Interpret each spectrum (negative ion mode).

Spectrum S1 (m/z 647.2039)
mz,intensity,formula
59.0139,100,C2H3O2-
71.0140,96,C3H3O2-
113.0245,83,C5H5O3-
85.0294,61,C4H5O2-
151.0615,61,C5H11O5-
647.2049,34,precursor
89.0245,32,C3H5O3-
87.0087,28,C3H3O3-
149.0455,16,C5H9O5-
587.1789,15,
67.0191,14,C4H3O-
630.3889,14,
265.0930,14,C10H17O8-
131.0345,13,C5H7O4-
404.7106,13,
364.8857,13,
95.0135,12,C5H3O2-
448.8079,12,
467.1461,12,
397.1431,12,
331.9137,11,
362.1058,11,
Which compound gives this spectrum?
Composition C24H39O20-; not identified further. tR 1.2 min. Collision energy 60.

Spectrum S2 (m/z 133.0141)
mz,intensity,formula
115.0037,100,C4H3O4- (loss of H2O)
71.0139,99,C3H3O2- (loss of CH2O3)
133.0145,36,precursor
115.9209,32,
72.9932,26,C2HO3- (loss of C2H4O2)
96.9696,21,
78.9592,21,
89.0246,13,C3H5O3- (loss of CO2)
100.9337,13,
99.9256,5,
87.0452,5,
59.0138,4,C2H3O2- (loss of C2H2O3)
87.0086,3,
Best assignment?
Composition C4H5O5-; not identified further. tR 1.1 min. Collision energy 60.

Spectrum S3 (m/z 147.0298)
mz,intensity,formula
71.0139,100,C3H3O2- (loss of C2H4O3)
99.0088,88,C4H3O3- (loss of CH4O2)
87.0088,81,C3H3O3- (loss of C2H4O2)
59.0139,52,C2H3O2- (loss of C3H4O3)
85.0295,45,C4H5O2- (loss of CH2O3)
147.0303,38,precursor
78.9590,16,
57.0345,16,C3H5O- (loss of C2H2O4)
102.9326,13,
115.0039,12,
129.0194,12,C5H5O4- (loss of H2O)
75.0089,12,C2H3O3- (loss of C3H4O2)
58.9589,10,
89.0246,7,C3H5O3- (loss of C2H2O2)
102.9487,6,
72.9932,6,
103.0400,6,
90.9337,6,
71.9611,6,
66.9239,4,
Identity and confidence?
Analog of 1,6-anhydro-b-glucose (OC1C2COC(O2)C(O)C1O); mass difference -14.0157, -CH2. That gives C5H8O5 ([M-H]-). Treat the relationship as a lead only. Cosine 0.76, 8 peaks. tR 1.0 min. Collision energy 60.

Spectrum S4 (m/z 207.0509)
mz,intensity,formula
73.0296,100,C3H5O2- (loss of C4H6O5)
161.0458,94,C6H9O5- (loss of CH2O2)
71.0139,56,C3H3O2- (loss of C4H8O5)
59.0139,54,C2H3O2- (loss of C5H8O5)
85.0295,31,C4H5O2- (loss of C3H6O5)
162.9834,28,
118.9932,25,
75.0032,24,
131.0355,23,C5H7O4- (loss of C2H4O3)
78.9591,20,
89.0245,20,C3H5O3- (loss of C4H6O4)
101.0246,20,C4H5O3- (loss of C3H6O4)
99.0088,14,C4H3O3- (loss of C3H8O4)
165.2001,13,
83.0138,13,C4H3O2- (loss of C3H8O5)
139.0014,12,
80.9670,9,
Which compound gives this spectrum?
Composition C7H11O7-; not identified further. tR 1.1 min. Collision energy 60.

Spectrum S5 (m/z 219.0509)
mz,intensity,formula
93.0347,100,C6H5O- (loss of C2H6O6)
219.0513,53,precursor
173.0465,34,C7H9O5- (loss of CH2O2)
72.9934,24,C2HO3- (loss of C6H10O4)
78.9590,21,
67.0188,19,C4H3O- (loss of C4H8O6)
113.0242,18,C5H5O3- (loss of C3H6O4)
97.0294,17,C5H5O2- (loss of C3H6O5)
81.0346,17,C5H5O- (loss of C3H6O6)
69.0348,15,C4H5O- (loss of C4H6O6)
181.1449,15,
213.0888,15,
87.0090,15,C3H3O3- (loss of C5H8O4)
60.9928,13,CHO3- (loss of C7H10O4)
68.0572,12,
What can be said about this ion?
Composition C8H11O7-; not identified further. tR 1.2 min. Collision energy 60.

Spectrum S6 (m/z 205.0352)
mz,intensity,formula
125.0244,100,C6H5O3- (loss of CH4O4)
101.0245,60,C4H5O3- (loss of C3H4O4)
99.0453,53,C5H7O2- (loss of C2H2O5)
176.9076,50,
78.9592,45,
145.0144,44,C5H5O5- (loss of C2H4O2)
205.0355,32,precursor
187.0250,31,C7H7O6- (loss of H2O)
71.0502,27,C4H7O- (loss of C3H2O6)
160.9129,22,
115.0401,16,C5H7O3- (loss of C2H2O4)
143.0351,16,C6H7O4- (loss of CH2O3)
87.0088,14,C3H3O3- (loss of C4H6O4)
161.0029,14,
85.0295,11,C4H5O2- (loss of C3H4O5)
57.0346,8,C3H5O- (loss of C4H4O6)
117.0141,7,
97.0301,7,C5H5O2- (loss of C2H4O5)
87.9825,7,
73.0296,5,C3H5O2- (loss of C4H4O5)
What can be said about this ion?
Composition C7H9O7-; not identified further. Class: Carboxylic acids and derivatives. tR 1.1 min. Collision energy 60.

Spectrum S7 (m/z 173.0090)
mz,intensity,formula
85.0296,100,C4H5O2- (loss of C2O4)
93.0346,61,
111.0087,32,C5H3O3- (loss of CH2O3)
67.0189,30,C4H3O- (loss of C2H2O5)
101.0245,21,C4H5O3- (loss of C2O3)
111.0454,11,
59.0140,11,C2H3O2- (loss of C4H2O4)
154.9480,11,
129.0189,9,C5H5O4- (loss of CO2)
144.9178,8,
57.0347,7,C3H5O- (loss of C3O5)
51.9767,7,
Best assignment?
Composition C6H5O6-; not identified further. tR 1.2 min. Collision energy 60.

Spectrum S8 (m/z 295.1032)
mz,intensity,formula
59.0139,100,C2H3O2-
295.1035,43,precursor
71.0139,41,C3H3O2-
89.0245,38,C3H5O3-
78.9592,23,
75.0088,23,C2H3O3-
85.0297,14,C4H5O2-
101.0247,13,C4H5O3- (loss of C7H14O6)
113.0244,9,C5H5O3- (loss of C6H14O6)
237.0623,9,C8H13O8- (loss of C3H6O)
119.0351,8,C4H7O4- (loss of C7H12O5)
115.0400,8,C5H7O3- (loss of C6H12O6)
133.0513,7,C5H9O4- (loss of C6H10O5)
230.8557,5,
269.9898,5,
92.8963,4,
83.0143,4,C4H3O2-
87.0455,4,
111.8848,4,
109.8604,4,
79.9002,4,
50.0396,3,
Best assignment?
C11H19O9-; most likely C11H20O9 as [M-H]-. No structure assigned. tR 1.1 min. Collision energy 60.

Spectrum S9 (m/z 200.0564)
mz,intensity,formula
200.0568,100,precursor
98.0248,47,C4H4NO2- (loss of C4H6O3)
110.0249,44,C5H4NO2- (loss of C3H6O3)
154.0513,41,C7H8NO3- (loss of CH2O2)
182.0460,31,C8H8NO4- (loss of H2O)
156.0667,29,C7H10NO3- (loss of CO2)
112.0407,27,C5H6NO2- (loss of C3H4O3)
138.0564,22,C7H8NO2- (loss of CH2O3)
124.0406,16,C6H6NO2- (loss of C2H4O3)
136.0406,16,C7H6NO2- (loss of CH2O2 + H2O)
97.0170,15,C4H3NO2-•
84.0456,14,C4H6NO- (loss of C4H4O4)
70.0297,13,C3H4NO- (loss of C5H6O4)
115.9515,12,
123.0327,12,C6H5NO2-•
110.0613,9,C6H8NO- (loss of C2H2O4)
95.0501,9,C6H7O- (loss of C2H3NO4)
72.9929,8,C2HO3- (loss of C6H9NO2)
108.0455,7,C6H6NO- (loss of C2H4O4)
143.9473,7,
72.0453,6,C3H6NO- (loss of C5H4O4)
111.0327,6,C5H5NO2-•
Which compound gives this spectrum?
Composition C8H10NO5-; not identified further. tR 1.2 min. Collision energy 60.

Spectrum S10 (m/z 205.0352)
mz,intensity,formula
125.0245,100,C6H5O3- (loss of CH4O4)
87.0089,72,C3H3O3- (loss of C4H6O4)
78.9592,44,
176.9078,39,
71.0503,33,C4H7O- (loss of C3H2O6)
101.0244,28,C4H5O3- (loss of C3H4O4)
160.9129,27,
111.0089,22,C5H3O3- (loss of C2H6O4)
99.0453,20,C5H7O2- (loss of C2H2O5)
73.0294,14,C3H5O2- (loss of C4H4O5)
205.0357,14,precursor
59.0138,12,C2H3O2- (loss of C5H6O5)
81.0347,11,C5H5O- (loss of C2H4O6)
163.0616,7,
62.9641,7,
145.0507,6,
67.0189,6,C4H3O- (loss of C3H6O6)
169.0138,6,C7H5O5- (loss of 2 H2O)
103.8983,4,
85.0297,4,
72.9929,3,
Best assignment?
Composition C7H9O7-; not identified further. Class: Carboxylic acids and derivatives. tR 1.2 min. Collision energy 60.

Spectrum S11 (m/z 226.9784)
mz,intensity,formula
68.9958,100,CF3- (loss of C3HF3O4)
112.9857,30,C2F3O2- (loss of C2HF3O2)
78.9591,10,
136.9325,3,
180.9225,2,
What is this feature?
Composition C4HF6O4-; not identified further. Class: Carboxylic acids and derivatives. tR 1.1 min. Collision energy 60.

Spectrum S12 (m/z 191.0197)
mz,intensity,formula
85.0296,100,C4H5O2- (loss of C2H2O5)
111.0089,91,C5H3O3- (loss of CH4O4)
87.0088,75,C3H3O3- (loss of C3H4O4)
93.0347,25,
59.0139,15,C2H3O2- acetate or sugar cross-ring ion
67.0190,14,C4H3O- (loss of C2H4O6)
57.0346,13,C3H5O- (loss of C3H2O6)
191.0204,10,precursor
127.0402,10,
109.0293,6,
71.0140,6,
129.0196,6,C5H5O4- (loss of CH2O3)
69.0346,5,
81.0347,5,
73.0295,4,
111.0451,4,
102.9488,4,
173.0460,3,
99.0451,3,
83.0502,2,
58.9589,2,
What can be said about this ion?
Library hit: Citric acid; C6H8O7; [M-H]-; O=C(O)CC(O)(CC(=O)O)C(=O)O. Class: Organic acids and derivatives / Carboxylic acids and derivatives. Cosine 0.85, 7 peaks. tR 1.1 min. Collision energy 60.

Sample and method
Organism or sample type: Quercus ilex
Mass spectrometer: Thermo Q Exactive Orbitrap
Preparation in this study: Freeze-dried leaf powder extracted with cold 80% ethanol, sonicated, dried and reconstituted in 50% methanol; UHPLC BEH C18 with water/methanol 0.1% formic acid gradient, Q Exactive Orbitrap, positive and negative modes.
Sample metadata: material: leaf; method: negative mode; time: day 12; treatment: combined stress (P. cinnamomi inoculation plus drought); chromatography: Reversed phase; ACQUITY UPLC BEH C18 (100 x 2.1mm,1.7um)
Title: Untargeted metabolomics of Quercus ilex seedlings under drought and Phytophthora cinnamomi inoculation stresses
